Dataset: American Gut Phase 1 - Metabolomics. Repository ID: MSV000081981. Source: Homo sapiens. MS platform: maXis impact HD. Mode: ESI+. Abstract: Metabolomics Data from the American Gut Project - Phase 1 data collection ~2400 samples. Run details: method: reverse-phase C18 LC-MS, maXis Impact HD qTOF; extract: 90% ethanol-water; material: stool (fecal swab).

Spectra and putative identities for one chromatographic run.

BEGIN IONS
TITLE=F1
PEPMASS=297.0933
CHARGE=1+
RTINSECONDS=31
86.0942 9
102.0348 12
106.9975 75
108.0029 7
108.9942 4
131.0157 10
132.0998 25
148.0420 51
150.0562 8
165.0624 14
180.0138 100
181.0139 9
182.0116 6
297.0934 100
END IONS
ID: Tentative: Penicillamine disulfide (C10H20N2O4S2, [M+H]+), CC(C)(SSC(C)(C)C(N)C(=O)O)C(N)C(=O)O, or a close isomer. Class: Carboxylic acids and derivatives.
Peaks: 106.9975 C3H7S2+ loss of C7H14N2O4; 131.0157 C5H7O2S+ loss of C5H14N2O2S; 148.0420 C5H10NO2S+ loss of C5H11NO2S; 180.0138 C5H10NO2S2+ loss of C5H11NO2; 297.0934 precursor

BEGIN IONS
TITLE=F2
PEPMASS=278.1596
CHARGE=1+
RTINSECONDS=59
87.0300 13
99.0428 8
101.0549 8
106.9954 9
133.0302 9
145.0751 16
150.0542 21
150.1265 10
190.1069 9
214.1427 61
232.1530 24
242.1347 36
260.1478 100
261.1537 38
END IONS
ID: C12H24NO6+; most likely C12H23NO6 as [M+H]+. No structure assigned.
Peaks: 99.0428 C5H7O2+ loss of C7H17NO4; 150.0542 C8H8NO2+ loss of C4H16O4; 150.1265 C10H16N+ loss of C2H8O6; 190.1069 C8H16NO4+ loss of C4H8O2; 214.1427 C11H20NO3+ loss of CH2O2 + H2O; 232.1530 C11H22NO4+ loss of CH2O2; 260.1478 C12H22NO5+ loss of H2O

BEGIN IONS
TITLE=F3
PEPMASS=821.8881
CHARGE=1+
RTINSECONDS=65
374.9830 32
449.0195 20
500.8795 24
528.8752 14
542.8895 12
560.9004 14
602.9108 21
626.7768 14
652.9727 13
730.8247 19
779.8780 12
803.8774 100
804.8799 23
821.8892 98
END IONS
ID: [M+H]+ of C19H26I3N3O9. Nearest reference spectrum Iohexol, CC(=O)N(CC(O)CO)c1c(I)c(C(=O)NCC(O)CO)c(I)c(C(=O)NCC(O)CO)c1I; the fit is partial, so an isomer is as likely.

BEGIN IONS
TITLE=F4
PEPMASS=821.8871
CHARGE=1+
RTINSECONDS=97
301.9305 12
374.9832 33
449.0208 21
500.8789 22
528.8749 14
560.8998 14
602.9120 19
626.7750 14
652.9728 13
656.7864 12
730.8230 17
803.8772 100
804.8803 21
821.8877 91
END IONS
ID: [M+H]+ of C19H26I3N3O9. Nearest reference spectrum Iohexol, CC(=O)N(CC(O)CO)c1c(I)c(C(=O)NCC(O)CO)c(I)c(C(=O)NCC(O)CO)c1I; the fit is partial, so an isomer is as likely.

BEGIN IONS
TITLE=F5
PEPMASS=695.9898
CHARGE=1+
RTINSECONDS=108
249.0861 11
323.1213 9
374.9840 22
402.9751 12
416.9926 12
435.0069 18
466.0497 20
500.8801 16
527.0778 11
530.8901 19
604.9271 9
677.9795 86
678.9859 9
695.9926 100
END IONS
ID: Ion C17H20BrFN5O19+; neutral C17H19BrFN5O19, RDBE 10; structure open.
Peaks: 527.0778 C15H18FN5O15+•; 604.9271 C14H11BrFN4O17+ loss of C3H9NO2; 677.9795 C17H18BrFN5O18+ loss of H2O; 678.9859 C17H19BrFN5O18+•; 695.9926 precursor

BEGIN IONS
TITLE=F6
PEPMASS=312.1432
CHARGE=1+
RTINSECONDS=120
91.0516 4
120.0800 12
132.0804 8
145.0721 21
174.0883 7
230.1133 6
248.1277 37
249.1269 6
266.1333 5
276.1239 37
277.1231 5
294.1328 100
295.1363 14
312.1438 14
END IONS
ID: C15H22NO6+; most likely C15H21NO6 as [M+H]+. No structure assigned.
Ranked candidates for C15H21NO6 [M+H]+: CC1OC(O)(CNC(Cc2ccccc2)C(=O)O)C(O)C1O (in silico) 13%; none of these 87%
Peaks: 120.0800 C8H10N+ loss of C7H12O6; 132.0804 C9H10N+ loss of C6H12O6; 248.1277 C14H18NO3+ loss of CH2O2 + H2O; 294.1328 C15H20NO5+ loss of H2O; 312.1438 precursor

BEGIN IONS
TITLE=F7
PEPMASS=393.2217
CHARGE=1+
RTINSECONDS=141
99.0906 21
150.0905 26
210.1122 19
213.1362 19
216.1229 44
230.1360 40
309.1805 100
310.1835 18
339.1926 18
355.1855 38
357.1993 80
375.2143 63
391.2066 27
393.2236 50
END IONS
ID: C17H33N2O8+; most likely C17H32N2O8 as [M+H]+. No structure assigned. Class: Carboxylic acids and derivatives.
Peaks: 99.0906 C5H11N2+; 150.0905 C9H12NO+; 210.1122 C11H16NO3+ loss of C6H17NO5; 213.1362 C14H17N2+ loss of C3H16O8; 216.1229 C10H18NO4+ loss of C7H15NO4; 230.1360 C11H20NO4+ loss of C6H13NO4; 309.1805 C16H25N2O4+ loss of CH8O4; 357.1993 C17H29N2O6+ loss of 2 H2O; 393.2236 precursor

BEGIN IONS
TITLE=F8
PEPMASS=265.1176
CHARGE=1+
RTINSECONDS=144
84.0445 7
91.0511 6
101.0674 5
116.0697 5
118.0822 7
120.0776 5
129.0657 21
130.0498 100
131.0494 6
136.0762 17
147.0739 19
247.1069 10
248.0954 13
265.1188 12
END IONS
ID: Phenylacetylglutamine, NC(=O)CCC(NC(=O)Cc1ccccc1)C(=O)O; C13H16N2O4, [M+H]+. No standard was run. Class: Carboxylic acids and derivatives.
Ranked candidates for C13H16N2O4 [M+H]+: Phenylacetylglutamine, NC(=O)CCC(NC(=O)Cc1ccccc1)C(=O)O 91%; none of these 9%
Peaks: 84.0445 C4H6NO+ loss of C9H11NO3; 116.0697 C5H10NO2+ loss of C8H7NO2; 129.0657 C5H9N2O2+ loss of C8H8O2; 130.0498 C5H8NO3+ (*C(CCC(N)=O)C(=O)O); 131.0494 C9H7O+ loss of C4H10N2O3; 247.1069 C13H15N2O3+ loss of H2O; 265.1188 precursor

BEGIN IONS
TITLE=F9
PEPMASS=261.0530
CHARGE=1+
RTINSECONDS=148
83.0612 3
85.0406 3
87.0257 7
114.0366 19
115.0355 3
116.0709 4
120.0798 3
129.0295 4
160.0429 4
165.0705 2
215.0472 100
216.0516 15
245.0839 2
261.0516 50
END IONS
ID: C9H13N2O5S+; most likely C9H12N2O5S as [M+H]+. No structure assigned.
Ranked candidates for C9H12N2O5S [M+H]+: CC1(C)SC2C(C(=O)O)NC(=O)N2C1C(=O)O 34%; none of these 66%
Peaks: 87.0257 C4H7S+ loss of C5H6N2O5; 114.0366 C5H8NS+ loss of C4H5NO5; 129.0295 C4H5N2O3+ loss of C5H8O2S; 215.0472 C8H11N2O3S+ loss of CH2O2; 261.0516 precursor

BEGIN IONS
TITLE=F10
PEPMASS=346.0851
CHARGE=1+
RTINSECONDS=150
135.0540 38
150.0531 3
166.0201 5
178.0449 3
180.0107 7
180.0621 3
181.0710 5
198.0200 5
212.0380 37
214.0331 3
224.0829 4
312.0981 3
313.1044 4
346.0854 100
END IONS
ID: C16H16N3O4S+; most likely C16H15N3O4S as [M+H]+. No structure assigned. Class: Benzimidazoles.
Ranked candidates for C16H15N3O4S [M+H]+: COc1c(C(=O)O)cnc(CSc2nc3ccc(O)cc3[nH]2)c1C (in silico) 19%; none of these 81%
Peaks: 135.0540 C7H7N2O+; 180.0107 C8H6NO2S+ loss of C8H10N2O2; 198.0200 C8H8NO3S+ loss of C8H8N2O; 212.0380 C12H8N2S+•; 312.0981 C16H14N3O4+ loss of H2S; 313.1044 C16H15N3O4+•; 346.0854 precursor

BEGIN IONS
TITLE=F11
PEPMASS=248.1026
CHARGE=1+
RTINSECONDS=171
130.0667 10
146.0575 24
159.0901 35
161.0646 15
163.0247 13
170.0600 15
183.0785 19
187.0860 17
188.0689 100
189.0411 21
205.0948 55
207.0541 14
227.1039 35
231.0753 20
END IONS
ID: Level 3: C12H13N3O3 | [M+H]+ | NC(=O)NC(Cc1c[nH]c2ccccc12)C(=O)O or isomer.
Peaks: 159.0901 C10H11N2+ loss of C2H3NO3; 170.0600 C11H8NO+ loss of CH6N2O2; 187.0860 C11H11N2O+ loss of CH3NO2; 188.0689 C11H10NO2+ loss of CH4N2O; 205.0948 C11H13N2O2+ loss of HNCO; 231.0753 C12H11N2O3+ loss of NH3

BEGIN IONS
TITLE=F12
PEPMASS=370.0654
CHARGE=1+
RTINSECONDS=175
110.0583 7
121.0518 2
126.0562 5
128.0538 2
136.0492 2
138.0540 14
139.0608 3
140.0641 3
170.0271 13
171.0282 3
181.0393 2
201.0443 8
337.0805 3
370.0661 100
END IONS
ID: C15H14F2N3O4S+; most likely C15H13F2N3O4S as [M+H]+. No structure assigned. Class: Benzimidazoles.
Ranked candidates for C15H13F2N3O4S [M+H]+: COc1c(CS(=O)c2nc3ccc(OC(F)F)cc3[nH]2)[nH]ccc1=O 30%; COc1c(CSc2nc3cc(O)c(OC(F)F)cc3[nH]2)[nH]ccc1=O (in silico) 3%; none of these 67%
Peaks: 126.0562 C3H9FNO3+; 136.0492 C6H6N3O+; 138.0540 C7H8NO2+; 370.0661 precursor

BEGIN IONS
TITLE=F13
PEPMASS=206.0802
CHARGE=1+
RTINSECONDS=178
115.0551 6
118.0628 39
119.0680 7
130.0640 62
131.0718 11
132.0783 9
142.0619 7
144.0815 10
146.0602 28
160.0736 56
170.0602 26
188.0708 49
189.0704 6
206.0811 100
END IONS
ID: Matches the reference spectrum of Indolelactic acid. Formula C11H11NO3, ion [M+H]+, structure O=C(O)C(O)Cc1c[nH]c2ccccc12.
Peaks: 130.0640 C9H8N+ indolylmethyl (quinolinium); 131.0718 C9H9N+•; 146.0602 C9H8NO+ loss of C2H4O2; 170.0602 C11H8NO+ loss of 2 H2O; 188.0708 C11H10NO2+ loss of H2O; 206.0811 precursor

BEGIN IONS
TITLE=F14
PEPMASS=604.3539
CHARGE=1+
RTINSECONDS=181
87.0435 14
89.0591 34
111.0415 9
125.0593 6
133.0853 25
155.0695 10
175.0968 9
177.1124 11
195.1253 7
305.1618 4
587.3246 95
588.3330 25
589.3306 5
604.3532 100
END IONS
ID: C26H54NO14+; most likely C26H50O14 as [M+NH4]+. No structure assigned.
Peaks: 87.0435 C4H7O2+; 89.0591 C4H9O2+; 125.0593 C7H9O2+; 133.0853 C6H13O3+; 155.0695 C8H11O3+; 587.3246 C26H51O14+ loss of NH3; 604.3532 precursor

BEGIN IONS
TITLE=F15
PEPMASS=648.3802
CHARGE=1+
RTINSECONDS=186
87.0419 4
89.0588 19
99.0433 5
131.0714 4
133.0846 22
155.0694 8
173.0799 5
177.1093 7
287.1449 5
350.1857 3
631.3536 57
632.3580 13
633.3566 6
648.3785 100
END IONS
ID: C28H58NO15+; most likely C28H54O15 as [M+NH4]+. No structure assigned.
Ranked candidates for C28H54O15 [M+NH4]+: OCCOCCOCCOCCOCCOCCOC1COC2C(OCCOCCOCCOCCOCCO)COC12 (in silico) 8%; O=C(O)CCCCC(=O)OCCOCCOCCOCCOCCOCCOCCOCCOCCOCCOCCO 5%; none of these 87%
Peaks: 89.0588 C4H9O2+; 99.0433 C5H7O2+; 133.0846 C6H13O3+; 155.0694 C8H11O3+; 173.0799 C8H13O4+; 631.3536 C28H55O15+ loss of NH3; 648.3785 precursor

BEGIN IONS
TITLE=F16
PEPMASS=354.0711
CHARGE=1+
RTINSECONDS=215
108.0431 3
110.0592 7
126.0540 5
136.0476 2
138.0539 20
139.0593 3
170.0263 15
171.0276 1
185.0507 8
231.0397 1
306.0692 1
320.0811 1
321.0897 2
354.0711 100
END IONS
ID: Neutral formula C15H13F2N3O3S ([M+H]+); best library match 4'-O-Demethyl pantoprazole sulfide, SMILES COc1c(CSc2nc3ccc(OC(F)F)cc3[nH]2)[nH]ccc1=O.
Peaks: 108.0431 C6H6NO+; 110.0592 C6H8NO+; 126.0540 C6H8NO2+ (*c1[nH]ccc(=O)c1OC); 138.0539 C7H8NO2+ (*Cc1[nH]ccc(=O)c1OC); 231.0397 C9H9F2N2OS+ (*CSc1nc2ccc(OC(F)F)cc2[nH]1); 320.0811 C15H12F2N3O3+ loss of H2S; 354.0711 precursor

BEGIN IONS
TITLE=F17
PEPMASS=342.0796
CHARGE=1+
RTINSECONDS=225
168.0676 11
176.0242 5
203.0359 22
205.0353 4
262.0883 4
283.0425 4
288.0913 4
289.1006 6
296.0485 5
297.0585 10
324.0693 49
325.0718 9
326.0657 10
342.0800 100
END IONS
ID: alpha-Hydroxymidazolam, C18H13ClFN3O, [M+H]+, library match (level 2). SMILES OCc1ncc2n1-c1ccc(Cl)cc1C(c1ccccc1F)=NC2.
Peaks: 283.0425 C16H9ClFN2+ loss of C2H5NO; 288.0913 C18H11FN3+ loss of H3ClO; 289.1006 C18H12FN3+•; 296.0485 C17H10ClFN2+•; 297.0585 C17H11ClFN2+ loss of CH3NO; 324.0693 C18H12ClFN3+ loss of H2O; 342.0800 precursor

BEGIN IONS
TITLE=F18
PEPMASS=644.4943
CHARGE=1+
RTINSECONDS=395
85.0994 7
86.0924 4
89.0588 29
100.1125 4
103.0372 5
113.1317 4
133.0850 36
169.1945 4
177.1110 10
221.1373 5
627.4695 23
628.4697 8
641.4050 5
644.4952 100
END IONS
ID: C32H70NO11+; most likely C32H66O11 as [M+NH4]+. No structure assigned. Class: Organooxygen compounds.
Ranked candidates for C32H66O11 [M+NH4]+: CCCCCCCCCCCCOCCOCCOCCOCCOCCOCCOCCOCCOCCOCCO 51%; none of these 49%
Peaks: 89.0588 C4H9O2+; 113.1317 C8H17+; 133.0850 C6H13O3+; 169.1945 C12H25+; 221.1373 C10H21O5+; 644.4952 precursor

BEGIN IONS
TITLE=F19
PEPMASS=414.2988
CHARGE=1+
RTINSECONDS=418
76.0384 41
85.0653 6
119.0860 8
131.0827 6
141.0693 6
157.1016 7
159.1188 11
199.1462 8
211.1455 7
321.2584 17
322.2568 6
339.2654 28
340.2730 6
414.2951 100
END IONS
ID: Composition C26H40NO3+; not identified further.
Ranked candidates: CC(CCC(=O)NCC(=O)O)C1CCC2C3CC=C4CC(O)CCC4(C)C3CCC12C as [M+H-H2O]+ 17%; Glycohyodeoxycholic acid, CC(CCC(=O)NCC(=O)O)C1CCC2C3CC(O)C4CC(O)CCC4(C)C3CCC12C as [M+H-2H2O]+ 9%; Glycoursodeoxycholic acid, CC(CCC(=O)NCC(=O)O)C1CCC2C3C(O)CC4CC(O)CCC4(C)C3CCC12C as [M+H-2H2O]+ 6%; glycodeoxycholic acid, CC(CCC(=O)NCC(=O)O)C1CCC2C3CCC4CC(O)CCC4(C)C3CC(O)C12C as [M+H-2H2O]+ 4%; none of these 64%
Peaks: 76.0384 C2H6NO2+; 85.0653 C5H9O+; 141.0693 C11H9+; 199.1462 C15H19+; 339.2654 C24H35O+ loss of C2H5NO2; 340.2730 C24H36O+•; 414.2951 precursor

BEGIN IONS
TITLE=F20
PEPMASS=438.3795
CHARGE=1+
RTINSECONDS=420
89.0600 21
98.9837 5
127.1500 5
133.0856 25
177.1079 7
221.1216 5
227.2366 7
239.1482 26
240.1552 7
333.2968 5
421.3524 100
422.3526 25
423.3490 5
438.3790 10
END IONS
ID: C23H52NO6+; most likely C23H48O6 as [M+NH4]+. No structure assigned. Class: Organooxygen compounds.
Ranked candidates for C23H48O6 [M+NH4]+: 2-[2-[2-[2-(2-tridecoxyethoxy)ethoxy]ethoxy]ethoxy]ethanol, CCCCCCCCCCCCCOCCOCCOCCOCCOCCO 37%; CCCCCCCCCCC(C)COCCOCCOCCOCCOCCO (in silico) 3%; none of these 60%
Peaks: 227.2366 C15H31O+; 239.1482 C10H23O6+ loss of C13H29N; 333.2968 C19H41O4+ loss of C4H11NO2; 421.3524 C23H49O6+ loss of NH3; 438.3790 precursor

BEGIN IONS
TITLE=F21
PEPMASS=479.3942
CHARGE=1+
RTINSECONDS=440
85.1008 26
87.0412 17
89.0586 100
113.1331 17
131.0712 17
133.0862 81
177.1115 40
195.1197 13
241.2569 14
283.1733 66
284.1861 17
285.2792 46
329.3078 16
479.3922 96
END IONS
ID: C26H55O7+; most likely C26H54O7 as [M+H]+. No structure assigned. Class: Organooxygen compounds.
Ranked candidates for C26H54O7 [M+H]+: 3,6,9,12,15,18-Hexaoxadotriacontan-1-ol, CCCCCCCCCCCCCCOCCOCCOCCOCCOCCOCCO 47%; none of these 53%
Peaks: 85.1008 C6H13+; 283.1733 C12H27O7+ loss of C14H28; 479.3922 precursor

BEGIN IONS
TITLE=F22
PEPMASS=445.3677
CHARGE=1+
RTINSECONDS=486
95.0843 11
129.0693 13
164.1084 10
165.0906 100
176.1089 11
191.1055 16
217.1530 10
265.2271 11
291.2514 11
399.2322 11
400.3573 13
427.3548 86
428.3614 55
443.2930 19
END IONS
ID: Composition C29H49O3+; not identified further.
Peaks: 95.0843 C7H11+; 129.0693 C10H9+; 165.0906 C10H13O2+; 191.1055 C12H15O2+; 427.3548 C29H47O2+ loss of H2O; 428.3614 C29H48O2+•

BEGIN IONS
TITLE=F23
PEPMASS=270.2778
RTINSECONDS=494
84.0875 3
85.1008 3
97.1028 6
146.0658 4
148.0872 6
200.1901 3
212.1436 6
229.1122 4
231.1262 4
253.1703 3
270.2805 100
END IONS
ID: No annotation.

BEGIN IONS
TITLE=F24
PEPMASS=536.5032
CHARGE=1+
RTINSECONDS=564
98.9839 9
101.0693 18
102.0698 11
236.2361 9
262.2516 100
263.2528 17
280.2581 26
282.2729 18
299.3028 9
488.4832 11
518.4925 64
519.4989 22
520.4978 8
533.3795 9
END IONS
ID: C34H66NO3+; most likely C34H65NO3 as [M+H]+. No structure assigned. Class: Sphingolipids.
Peaks: 236.2361 C16H30N+; 262.2516 C18H32N+; 488.4832 C33H62NO+ loss of CH4O2; 518.4925 C34H64NO2+ loss of H2O
